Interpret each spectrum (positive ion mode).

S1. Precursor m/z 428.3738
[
309.278 | 100 (C20H37O2+)
428.374 | 29 (C25H50NO4+ (precursor))
310.281 | 22
69.070 | 8 (C5H9+)
83.086 | 6 (C6H11+)
95.086 | 5 (C7H11+)
81.070 | 4 (C6H9+)
97.101 | 4 (C7H13+)
]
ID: The ion is C25H50NO4+. Observed at 4.4 min.
Candidates for C25H50NO4 [M]+, with the chance of each: CCCCCCCCC=CCCCCCCCC(=O)OCC[N+](C)(CCO)CCO, p=0.21; CCCCCCCCC=CCCCCCCCC(=O)OCC[N+](C)(C)CC(O)CO, p=0.04; other, p=0.75

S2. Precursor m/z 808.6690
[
264.268 | 100 (C18H34N+)
265.272 | 18
252.268 | 15 (C17H34N+)
95.085 | 8 (C7H11+)
628.605 | 8 (C42H78NO2+)
81.070 | 6 (C6H9+)
282.278 | 6 (C18H36NO+)
629.606 | 5
]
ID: HexCer 18:1;O2/24:2, C48H89NO8, [M+H]+; hexosylceramide by its class-specific fragments. Double-bond positions are not determined. Observed at 5.9 min.

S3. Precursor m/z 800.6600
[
264.268 | 100 (C18H34N+)
252.269 | 18 (C17H34N+)
265.272 | 15
602.589 | 9 (C40H76NO2+)
282.279 | 7 (C18H36NO+)
95.086 | 5 (C7H11+)
620.600 | 4 (C40H78NO3+)
81.070 | 4 (C6H9+)
]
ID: Lipid HexCer 40:1;O3 (C46H89NO9, [M+H]+); chains and positions are not fixed. Observed at 5.9 min.

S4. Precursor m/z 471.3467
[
471.344 | 100 (C30H47O4+ (precursor))
411.326 | 77 (C28H43O2+ (loss of C2H4O2))
161.133 | 69 (C12H17+)
191.179 | 56 (C14H23+)
95.086 | 33 (C7H11+)
147.117 | 30 (C11H15+)
81.070 | 26 (C6H9+)
412.329 | 25
427.320 | 22 (C28H43O3+ (loss of C2H4O))
121.101 | 21 (C9H13+)
109.101 | 20 (C8H13+)
135.117 | 17 (C10H15+)
453.337 | 17 (C30H45O3+ (loss of H2O))
203.179 | 17 (C15H23+)
]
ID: The ion is C30H47O4+. Likely class: Prenol lipids. Observed at 5.1 min.

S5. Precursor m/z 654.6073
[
60.045 | 100 (C2H6NO+)
262.253 | 63 (C18H32N+)
280.263 | 52 (C18H34NO+)
636.592 | 41 (C40H78NO4+ (loss of H2O))
81.070 | 23 (C6H9+)
95.086 | 22 (C7H11+)
298.273 | 20 (C18H36NO2+)
637.594 | 18
109.101 | 15 (C8H13+)
83.086 | 15 (C6H11+)
93.070 | 13 (C7H9+)
69.070 | 13 (C5H9+)
67.055 | 12 (C5H7+)
119.086 | 12 (C9H11+)
]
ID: Ion C40H80NO5+, likely [M+H]+ of C40H79NO5; structure open. Likely class: Sphingolipids. Observed at 6.0 min.

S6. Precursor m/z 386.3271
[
338.305 | 100 (C21H40NO2+ (loss of CH4O2))
350.306 | 54 (C22H40NO2+ (loss of 2 H2O))
368.316 | 49 (C22H42NO3+ (loss of H2O))
339.309 | 24
290.283 | 19 (C20H36N+ (loss of C2H8O4))
95.086 | 16 (C7H11+)
278.284 | 15 (C19H36N+)
351.309 | 14
369.319 | 13
81.070 | 13 (C6H9+)
133.065 | 12 (C9H9O+)
69.070 | 9 (C5H9+)
83.086 | 9 (C6H11+)
109.101 | 9 (C8H13+)
]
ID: Best ion formula, uncertain: C22H44NO4+. Observed at 4.2 min.

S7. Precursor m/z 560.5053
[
262.253 | 100 (C18H32N+)
263.256 | 15
280.263 | 11 (C18H34NO+)
250.253 | 9 (C17H32N+)
236.238 | 6 (C16H30N+)
227.201 | 4 (C14H27O2+)
542.497 | 4
95.085 | 4 (C7H11+)
]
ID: Ion C36H66NO3+, likely [M+H]+ of C36H65NO3; structure open. Likely class: Sphingolipids. Observed at 6.1 min.

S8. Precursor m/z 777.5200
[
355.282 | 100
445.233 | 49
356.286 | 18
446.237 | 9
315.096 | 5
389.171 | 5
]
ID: No confident match or formula. Observed at 4.7 min.

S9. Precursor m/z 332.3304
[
332.331 | 100 (C23H42N+ (precursor))
91.054 | 52 (C7H7+)
149.060 | 37
240.269 | 26 (C16H34N+ (loss of C7H8))
58.066 | 20 (C3H8N+)
241.272 | 4
150.063 | 4
92.058 | 3
105.034 | 3
]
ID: The ion is C23H42N+. Likely class: Benzene and substituted derivatives. Observed at 4.5 min.

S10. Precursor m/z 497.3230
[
155.010 | 100 (C3H8O5P+)
98.984 | 43 (H4O4P+)
229.047 | 15 (C6H14O7P+)
173.021 | 14 (C3H10O6P+)
97.101 | 8 (C7H13+)
83.086 | 7 (C6H11+)
57.070 | 6 (C4H9+)
69.070 | 5 (C5H9+)
71.086 | 5 (C5H11+)
95.086 | 5 (C7H11+)
81.070 | 4 (C6H9+)
57.034 | 4 (C3H5O+)
111.117 | 4 (C8H15+)
]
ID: Lipid LPG O-18:1 (C24H49O8P, [M+H]+); chains and positions are not fixed. Observed at 5.3 min.

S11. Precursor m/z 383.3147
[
383.314 | 100 (C23H43O4+ (precursor))
81.070 | 16 (C6H9+)
95.086 | 15 (C7H11+)
343.222 | 13
69.070 | 11 (C5H9+)
97.101 | 10 (C7H13+)
109.101 | 9 (C8H13+)
71.086 | 9 (C5H11+)
57.070 | 9 (C4H9+)
83.086 | 9 (C6H11+)
100.076 | 7
135.117 | 7 (C10H15+)
67.054 | 7 (C5H7+)
87.044 | 6 (C4H7O2+)
]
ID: The ion is C23H43O4+. Observed at 5.1 min.

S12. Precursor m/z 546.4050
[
89.060 | 100
133.086 | 60
71.086 | 36 (C5H11+)
121.065 | 29 (C8H9O+)
165.091 | 23 (C10H13O2+)
85.101 | 21 (C6H13+)
291.231 | 21 (C19H31O2+)
104.107 | 20
247.205 | 17 (C17H27O+)
57.070 | 17 (C4H9+)
177.112 | 15
87.044 | 11 (C4H7O2+)
403.233 | 10 (C20H35O8+)
147.080 | 9 (C10H11O+)
]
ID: The ion is C29H56NO8+. Likely class: Benzene and substituted derivatives. Observed at 4.5 min.

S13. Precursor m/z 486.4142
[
213.149 | 100 (C12H21O3+)
195.138 | 95 (C12H19O2+)
153.127 | 66 (C10H17O+)
177.127 | 39 (C12H17O+)
81.070 | 39 (C6H9+)
127.075 | 37 (C7H11O2+)
135.117 | 35 (C10H15+)
139.075 | 20 (C8H11O2+)
101.060 | 19 (C5H9O2+)
149.133 | 17 (C11H17+)
159.117 | 17 (C12H15+)
109.065 | 17 (C7H9O+)
95.086 | 16 (C7H11+)
107.086 | 14 (C8H11+)
]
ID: Ion C28H56NO5+, likely [M+NH4]+ of C28H52O5; structure open. Observed at 5.7 min.

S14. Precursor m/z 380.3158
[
380.316 | 100 (C23H42NO3+ (precursor))
57.070 | 20 (C4H9+)
71.086 | 18 (C5H11+)
362.306 | 16 (C23H40NO2+ (loss of H2O))
350.305 | 16 (C22H40NO2+ (loss of CH2O))
264.268 | 14 (C18H34N+)
81.070 | 13 (C6H9+)
95.086 | 12 (C7H11+)
69.070 | 11 (C5H9+)
85.101 | 11 (C6H13+)
83.086 | 11 (C6H11+)
97.101 | 10 (C7H13+)
121.101 | 8 (C9H13+)
135.117 | 8 (C10H15+)
]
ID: The ion is C23H42NO3+. Observed at 5.2 min.

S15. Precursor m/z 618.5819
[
264.268 | 100 (C18H34N+)
236.237 | 62 (C16H30N+)
262.253 | 26 (C18H32N+)
265.272 | 16
282.278 | 10 (C18H36NO+)
82.065 | 9 (C5H8N+)
237.241 | 9
252.268 | 9 (C17H34N+)
254.248 | 7 (C16H32NO+)
81.070 | 7 (C6H9+)
95.085 | 7 (C7H11+)
224.237 | 6 (C15H30N+)
600.570 | 5 (C40H74NO2+ (loss of H2O))
57.070 | 5 (C4H9+)
]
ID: Level 3: Cer 40:3;O2 | C40H75NO3 | [M+H]+. Observed at 5.7 min.

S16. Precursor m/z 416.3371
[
125.060 | 100 (C7H9O2+)
143.070 | 75 (C7H11O3+)
97.065 | 65 (C6H9O+)
69.070 | 43 (C5H9+)
95.086 | 24 (C7H11+)
57.070 | 23 (C4H9+)
71.086 | 21 (C5H11+)
81.070 | 20 (C6H9+)
109.101 | 18 (C8H13+)
83.086 | 17 (C6H11+)
85.101 | 17 (C6H13+)
341.284 | 15
89.060 | 14
239.237 | 13 (C16H31O+)
]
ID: Ion C23H46NO5+, likely [M+NH4]+ of C23H42O5; structure open. Observed at 5.3 min.

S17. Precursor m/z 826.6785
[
264.268 | 100 (C18H34N+)
252.268 | 16 (C17H34N+)
265.272 | 15
628.603 | 8 (C42H78NO2+)
282.279 | 8 (C18H36NO+)
95.086 | 5 (C7H11+)
81.070 | 4 (C6H9+)
]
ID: Ion C48H92NO9+, likely [M+H]+ of C48H91NO9; structure open. Observed at 5.8 min.

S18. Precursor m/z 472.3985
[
125.060 | 100 (C7H9O2+)
143.070 | 83 (C7H11O3+)
97.065 | 82 (C6H9O+)
69.070 | 46 (C5H9+)
95.086 | 26 (C7H11+)
57.070 | 23 (C4H9+)
71.086 | 20 (C5H11+)
81.070 | 20 (C6H9+)
97.101 | 19 (C7H13+)
109.101 | 14 (C8H13+)
85.101 | 13 (C6H13+)
83.086 | 12 (C6H11+)
111.117 | 10 (C8H15+)
115.075 | 9 (C6H11O2+)
]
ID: Ion C27H54NO5+, likely [M+NH4]+ of C27H50O5; structure open. Likely class: Fatty Acyls. Observed at 5.8 min.

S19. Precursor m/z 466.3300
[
294.315 | 100 (C20H40N+)
89.060 | 66
312.325 | 48 (C20H42NO+)
57.070 | 42 (C4H9+)
71.086 | 41 (C5H11+)
133.086 | 32
466.328 | 29 (C23H49NO6P+ (precursor))
85.101 | 26 (C6H13+)
295.318 | 23
448.317 | 19 (C23H47NO5P+ (loss of H2O))
84.081 | 12 (C5H10N+)
155.010 | 11 (C3H8O5P+)
313.329 | 11
177.112 | 8
]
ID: Ion C23H49NO6P+, likely [M+H]+ of C23H48NO6P; structure open. Likely class: Glycerophospholipids. Observed at 4.6 min.

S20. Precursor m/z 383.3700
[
383.369 | 100 (C28H47+ (precursor))
95.086 | 73 (C7H11+)
81.070 | 69 (C6H9+)
147.117 | 63 (C11H15+)
109.101 | 60 (C8H13+)
161.132 | 59 (C12H17+)
135.117 | 48 (C10H15+)
87.044 | 44
97.101 | 41 (C7H13+)
71.086 | 38 (C5H11+)
83.086 | 34 (C6H11+)
57.070 | 33 (C4H9+)
69.070 | 32 (C5H9+)
175.149 | 27 (C13H19+)
]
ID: The ion is C28H47+. Likely class: Steroids and steroid derivatives. Observed at 5.6 min.
Candidates, with the chance of each: Campesterol, CC(C)C(C)CCC(C)C1CCC2C3CC=C4CC(O)CCC4(C)C3CCC12C as [M+H-H2O]+, p=0.26; 6alpha-hydroxycampestanol, CC(C)C(C)CCC(C)C1CCC2C3CC(O)C4CC(O)CCC4(C)C3CCC12C as [M+H-2H2O]+, p=0.04; other, p=0.70

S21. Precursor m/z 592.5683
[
262.253 | 100 (C18H32N+)
264.268 | 31 (C18H34N+)
89.060 | 21
263.256 | 16
133.086 | 12
280.263 | 10 (C18H34NO+)
250.253 | 9 (C17H32N+)
126.066 | 7
57.070 | 6 (C4H9+)
71.086 | 6 (C5H11+)
82.065 | 5 (C5H8N+)
265.272 | 5
95.086 | 5 (C7H11+)
574.555 | 5 (C38H72NO2+ (loss of H2O))
]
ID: Lipid: Cer 38:2;O2 (C38H73NO3, [M+H]+). Observed at 5.7 min.

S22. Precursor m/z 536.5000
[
282.278 | 100 (C18H36NO+)
60.045 | 90 (C2H6NO+)
264.268 | 61 (C18H34N+)
280.263 | 51 (C18H34NO+)
281.295 | 29
237.241 | 25
236.237 | 24 (C16H30N+)
299.305 | 20
95.085 | 14 (C7H11+)
252.269 | 13 (C17H34N+)
262.254 | 12 (C18H32N+)
298.274 | 12 (C18H36NO2+)
265.272 | 11
281.266 | 9
]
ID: The ion is C34H66NO3+. Observed at 6.1 min.

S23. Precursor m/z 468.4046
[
81.070 | 100 (C6H9+)
177.127 | 56 (C12H17O+)
195.138 | 49 (C12H19O2+)
135.117 | 23 (C10H15+)
149.132 | 19 (C11H17+)
95.085 | 17 (C7H11+)
159.117 | 16 (C12H15+)
93.070 | 9 (C7H9+)
178.131 | 9
57.070 | 9 (C4H9+)
107.086 | 8 (C8H11+)
121.101 | 8 (C9H13+)
89.060 | 8
99.044 | 8 (C5H7O2+)
]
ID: Ion C28H54NO4+, likely [M+NH4]+ of C28H50O4; structure open. Observed at 5.9 min.

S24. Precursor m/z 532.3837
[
371.243 | 100 (C20H35O6+)
227.128 | 84 (C12H19O4+)
57.070 | 82 (C4H9+)
327.252 | 67 (C19H35O4+)
127.112 | 60 (C8H15O+)
191.179 | 42 (C14H23+)
125.096 | 42 (C8H13O+)
109.101 | 40 (C8H13+)
192.183 | 32
189.112 | 31 (C9H17O4+)
97.101 | 31 (C7H13+)
95.086 | 30 (C7H11+)
454.340 | 28 (C22H48NO8+ (loss of C6H6))
67.055 | 26 (C5H7+)
]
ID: The ion is C28H54NO8+. Likely class: Glycerolipids. Observed at 5.2 min.

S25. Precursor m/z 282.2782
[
282.279 | 100 (C18H36NO+ (precursor))
69.070 | 16 (C5H9+)
81.070 | 14 (C6H9+)
252.268 | 14 (C17H34N+ (loss of CH2O))
83.086 | 13 (C6H11+)
95.086 | 13 (C7H11+)
264.268 | 10 (C18H34N+ (loss of H2O))
97.101 | 10 (C7H13+)
56.050 | 10 (C3H6N+)
67.055 | 9 (C5H7+)
57.070 | 9 (C4H9+)
55.055 | 8 (C4H7+)
109.101 | 7 (C8H13+)
71.086 | 6 (C5H11+)
]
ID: The ion is C18H36NO+. Observed at 3.8 min.

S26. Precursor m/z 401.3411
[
401.341 | 100 (C27H45O2+ (precursor))
95.086 | 18 (C7H11+)
81.070 | 17 (C6H9+)
383.331 | 10 (C27H43O+ (loss of H2O))
175.112 | 9 (C12H15O+)
109.101 | 8 (C8H13+)
159.117 | 6 (C12H15+)
365.320 | 6 (C27H41+ (loss of 2 H2O))
83.086 | 5 (C6H11+)
69.070 | 5 (C5H9+)
157.101 | 5 (C12H13+)
107.085 | 5 (C8H11+)
57.070 | 5 (C4H9+)
97.101 | 4
]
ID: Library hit: 7-Oxocholesterol; C27H44O2; [M+H]+; CC(C)CCCC(C)C1CCC2C3C(=O)C=C4CC(O)CCC4(C)C3CCC12C. Class: Steroids and steroid derivatives. Observed at 5.6 min.

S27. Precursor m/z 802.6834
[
60.045 | 100 (C2H6NO+)
282.278 | 53 (C18H36NO+)
622.614 | 48 (C40H80NO3+)
264.268 | 37 (C18H34N+)
300.289 | 36 (C18H38NO2+)
623.618 | 22
340.358 | 18 (C22H46NO+)
640.623 | 17 (C40H82NO4+)
95.085 | 15 (C7H11+)
57.070 | 14 (C4H9+)
318.300 | 14 (C18H40NO3+)
71.086 | 12 (C5H11+)
641.629 | 10
81.070 | 10 (C6H9+)
]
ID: Ion C46H92NO9+, likely [M+H]+ of C46H91NO9; structure open. Likely class: Fatty Acyls. Observed at 5.7 min.

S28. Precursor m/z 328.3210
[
328.321 | 100 (C20H42NO2+ (precursor))
83.086 | 69 (C6H11+)
97.101 | 69 (C7H13+)
69.070 | 67 (C5H9+)
57.070 | 52 (C4H9+)
71.086 | 32 (C5H11+)
111.117 | 29 (C8H15+)
95.086 | 27 (C7H11+)
89.060 | 26
55.055 | 23 (C4H7+)
81.070 | 22 (C6H9+)
310.310 | 22 (C20H40NO+ (loss of H2O))
85.101 | 20 (C6H13+)
121.101 | 17 (C9H13+)
]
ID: The ion is C20H42NO2+. Likely class: Fatty Acyls. Observed at 5.4 min.

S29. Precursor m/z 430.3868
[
311.294 | 100 (C20H39O2+)
430.389 | 26 (C25H52NO4+ (precursor))
312.297 | 24
95.086 | 9 (C7H11+)
57.070 | 8 (C4H9+)
81.070 | 8 (C6H9+)
69.070 | 6 (C5H9+)
71.086 | 6 (C5H11+)
83.086 | 6 (C6H11+)
97.101 | 5 (C7H13+)
109.101 | 5 (C8H13+)
121.101 | 4 (C9H13+)
]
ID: The ion is C25H52NO4+. Observed at 4.8 min.
Candidates for C25H52NO4 [M]+, with the chance of each: bis(2-hydroxyethyl)-methyl-(2-octadecanoyloxyethyl)azanium, CCCCCCCCCCCCCCCCCC(=O)OCC[N+](C)(CCO)CCO, p=0.36; other, p=0.64

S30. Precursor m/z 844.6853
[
282.279 | 100 (C18H36NO+)
60.045 | 73 (C2H6NO+)
264.268 | 49 (C18H34N+)
664.624 | 39 (C42H82NO4+)
300.289 | 28 (C18H38NO2+)
665.629 | 20
283.283 | 15
95.086 | 13 (C7H11+)
81.070 | 12 (C6H9+)
682.635 | 11 (C42H84NO5+)
265.249 | 11
252.268 | 10 (C17H34N+)
97.101 | 10 (C7H13+)
109.101 | 9 (C8H13+)
]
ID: Ion C48H94NO10+, likely [M+H]+ of C48H93NO10; structure open. Likely class: Sphingolipids. Observed at 4.9 min.

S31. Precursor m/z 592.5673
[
262.253 | 100 (C18H32N+)
264.268 | 57 (C18H34N+)
263.256 | 17
310.310 | 12 (C20H40NO+)
280.263 | 11 (C18H34NO+)
252.269 | 11 (C17H34N+)
265.272 | 9
81.070 | 9 (C6H9+)
94.065 | 8 (C6H8N+)
95.085 | 8 (C7H11+)
67.054 | 7 (C5H7+)
574.555 | 7 (C38H72NO2+ (loss of H2O))
250.253 | 6 (C17H32N+)
109.101 | 6 (C8H13+)
]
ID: ceramide; Cer 38:2;O2; C38H73NO3; [M+H]+. Observed at 6.1 min.

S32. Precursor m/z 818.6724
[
282.279 | 100 (C18H36NO+)
60.045 | 98 (C2H6NO+)
638.608 | 52 (C40H80NO4+)
264.268 | 48 (C18H34N+)
300.289 | 28 (C18H38NO2+)
639.610 | 25
283.282 | 17
184.073 | 16 (C9H12O4+•)
265.249 | 15
252.268 | 12 (C17H34N+)
656.618 | 11 (C40H82NO5+)
86.060 | 9 (C4H8NO+)
620.597 | 9 (C40H78NO3+)
81.070 | 9 (C6H9+)
]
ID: Ion C46H92NO10+, likely [M+H]+ of C46H91NO10; structure open. Likely class: Sphingolipids. Observed at 5.1 min.

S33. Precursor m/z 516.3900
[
207.102 | 100 (C12H15O3+)
165.091 | 43 (C10H13O2+)
95.086 | 41 (C7H11+)
81.070 | 40 (C6H9+)
225.112 | 35 (C12H17O4+)
99.044 | 34 (C5H7O2+)
57.070 | 33 (C4H9+)
239.237 | 31 (C16H31O+)
179.107 | 30 (C11H15O2+)
97.065 | 25 (C6H9O+)
83.086 | 24 (C6H11+)
71.086 | 24 (C5H11+)
183.102 | 23 (C10H15O3+)
109.101 | 21 (C8H13+)
]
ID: Ion C28H54NO7+, likely [M+NH4]+ of C28H50O7; structure open. Observed at 5.4 min.

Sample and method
Sample origin: Homo sapiens
Acquired on: Q Exactive
Time: day 1
Method: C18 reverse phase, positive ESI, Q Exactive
Material: feces
Extract: ethanol-water (9:1)
Tags: SEED, untargeted metabolomics, fecal
